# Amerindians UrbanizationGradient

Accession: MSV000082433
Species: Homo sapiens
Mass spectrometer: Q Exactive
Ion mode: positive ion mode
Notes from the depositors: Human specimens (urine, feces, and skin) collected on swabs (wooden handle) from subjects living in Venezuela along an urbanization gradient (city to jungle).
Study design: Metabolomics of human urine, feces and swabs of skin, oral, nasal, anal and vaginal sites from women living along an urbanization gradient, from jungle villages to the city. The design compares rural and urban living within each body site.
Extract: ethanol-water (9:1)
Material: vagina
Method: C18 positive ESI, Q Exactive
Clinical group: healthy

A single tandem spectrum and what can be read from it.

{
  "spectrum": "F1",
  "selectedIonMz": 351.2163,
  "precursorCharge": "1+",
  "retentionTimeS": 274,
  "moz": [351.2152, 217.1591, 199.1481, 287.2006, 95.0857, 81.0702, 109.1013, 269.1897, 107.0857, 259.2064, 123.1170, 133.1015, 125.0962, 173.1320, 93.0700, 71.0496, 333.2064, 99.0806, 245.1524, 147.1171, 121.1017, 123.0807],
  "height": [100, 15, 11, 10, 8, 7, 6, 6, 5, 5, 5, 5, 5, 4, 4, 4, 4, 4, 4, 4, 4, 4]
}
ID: Composition C20H31O5+; not identified further.
Peak formulas, by exact mass: 71.0496 = C4H7O+ | 81.0702 = C6H9+ | 93.0700 = C7H9+ | 95.0857 = C7H11+ | 99.0806 = C6H11O+ | 107.0857 = C8H11+ | 109.1013 = C8H13+ | 123.0807 = C8H11O+ | 123.1170 = C9H15+ | 125.0962 = C8H13O+ | 133.1015 = C10H13+ | 147.1171 = C11H15+ | 173.1320 = C13H17+ | 199.1481 = C15H19+ | 217.1591 = C15H21O+ | 259.2064 = C18H27O+ (loss of C2H4O4) | 269.1897 = C19H25O+ (loss of CH6O4) | 287.2006 = C19H27O2+ (loss of CH2O2 + H2O) | 333.2064 = C20H29O4+ (loss of H2O) | 351.2152 = precursor
